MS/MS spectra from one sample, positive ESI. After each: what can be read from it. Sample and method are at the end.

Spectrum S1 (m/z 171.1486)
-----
127.0539 | 4
115.0543 | 6
81.0695 | 2
72.0884 | 2
72.0441 | 100 "C3H6NO+"
56.0123 | 4 "C2H2NO+"
55.0540 | 97 "C4H7+"
53.0383 | 16 "C4H5+"
46.0650 | 21 "C2H8N+"
44.9623 | 5
44.0493 | 1
41.0386 | 30 "C3H5+"
-----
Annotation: Ion C9H19N2O+, likely [M+H]+ of C9H18N2O; structure open. Confidence 0.97. Eluted at 7.6 min.
Possible structures for C9H18N2O [M+H]+ (probability): 3-Cyclohexyl-1,1-dimethylurea, CN(C)C(=O)NC1CCCCC1, p=0.28; not listed, p=0.72

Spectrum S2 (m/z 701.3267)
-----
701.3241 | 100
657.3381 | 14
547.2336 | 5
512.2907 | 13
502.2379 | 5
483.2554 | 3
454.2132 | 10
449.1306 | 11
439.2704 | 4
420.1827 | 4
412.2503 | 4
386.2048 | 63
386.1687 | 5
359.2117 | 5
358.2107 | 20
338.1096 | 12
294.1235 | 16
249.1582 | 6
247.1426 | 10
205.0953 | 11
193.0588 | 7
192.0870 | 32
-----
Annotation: Unassigned. Eluted at 7.7 min.

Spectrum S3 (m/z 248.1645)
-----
248.1644 | 100 "C15H22NO2+ (precursor)"
192.1014 | 1
180.1021 | 1
178.0868 | 3
166.0858 | 3 "C9H12NO2+"
164.0701 | 4 "C9H10NO2+"
152.0696 | 6 "C8H10NO2+"
150.0544 | 1
139.0585 | 1
138.0547 | 15 "C7H8NO2+"
124.0942 | 1
124.0390 | 44 "C6H6NO2+"
123.0801 | 1
96.0442 | 1
95.0844 | 1
69.0693 | 1
55.0536 | 1
-----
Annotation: Ion C15H22NO2+, likely [M+H]+ of C15H21NO2; structure open. Confidence 0.99. Eluted at 7.7 min.
Possible structures for C15H21NO2 [M+H]+ (probability): C=CC1CC(C)CC(C)C1c1c(O)cc[nH]c1=O, p=0.16; CC1CCC2C(C1)c1c(cc[nH]c1=O)OC2(C)C, p=0.07; CC1CC(C)C2c3c(cc[nH]c3=O)OC(C)C2C1, p=0.07; C=CC1CC(C)CC(C)C1c1cn(O)ccc1=O (in silico), p=0.06; not listed, p=0.64

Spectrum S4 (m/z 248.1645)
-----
248.1642 | 14 "C15H22NO2+ (precursor)"
192.1015 | 2
178.0854 | 3
166.0859 | 12 "C9H12NO2+"
164.0701 | 7 "C9H10NO2+"
152.0699 | 18 "C8H10NO2+"
150.0543 | 2
138.0549 | 30 "C7H8NO2+"
124.0945 | 2
124.0390 | 100 "C6H6NO2+"
122.0596 | 1
112.0393 | 1
95.0852 | 3
83.0851 | 2
82.0277 | 2
69.0696 | 4 "C5H9+"
55.0539 | 6 "C4H7+"
-----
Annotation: Ion C15H22NO2+, likely [M+H]+ of C15H21NO2; structure open. Confidence 0.99. Eluted at 7.7 min.
Possible structures for C15H21NO2 [M+H]+ (probability): C=CC1CC(C)CC(C)C1c1c(O)cc[nH]c1=O, p=0.16; CC1CCC2C(C1)c1c(cc[nH]c1=O)OC2(C)C, p=0.07; CC1CC(C)C2c3c(cc[nH]c3=O)OC(C)C2C1, p=0.07; C=CC1CC(C)CC(C)C1c1cn(O)ccc1=O (in silico), p=0.06; not listed, p=0.64

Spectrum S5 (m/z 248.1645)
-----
150.0547 | 4
138.0547 | 15 "C7H8NO2+"
133.0516 | 2
124.0391 | 100 "C6H6NO2+"
120.0437 | 7 "C7H6NO+"
116.0492 | 3
108.0440 | 4
106.0292 | 4
96.0440 | 6 "C5H6NO+"
94.0287 | 6 "C5H4NO+"
92.0490 | 5 "C6H6N+"
83.0506 | 3
83.0126 | 3
82.0280 | 41 "C4H4NO+"
81.0698 | 2
78.0330 | 3
70.0278 | 26 "C3H4NO+"
69.0701 | 4 "C5H9+"
69.0330 | 7 "C4H5O+"
55.0541 | 34 "C4H7+"
55.0172 | 28 "C3H3O+"
41.0380 | 5 "C3H5+"
-----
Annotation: Ion C15H22NO2+, likely [M+H]+ of C15H21NO2; structure open. Confidence 0.98. Eluted at 7.7 min.
Possible structures for C15H21NO2 [M+H]+ (probability): CC1CC(C)C2c3c(cc[nH]c3=O)OC(C)C2C1, p=0.09; C=CC1CC(C)CC(C)C1c1c(O)cc[nH]c1=O, p=0.07; C=CC1CC(C)CC(C)C1c1cn(O)ccc1=O (in silico), p=0.04; CC1CCC2C(C1)c1c(cc[nH]c1=O)OC2(C)C, p=0.04; not listed, p=0.76

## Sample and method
Source: Aspergillus section Flavi
Mass spectrometer: Agilent Quadrupole Time-of-Flight LC/MS
Time: 7 days
Extract: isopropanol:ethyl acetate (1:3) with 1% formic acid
Material: agar culture plugs
Medium: Czapek yeast agar (CYA)
Study: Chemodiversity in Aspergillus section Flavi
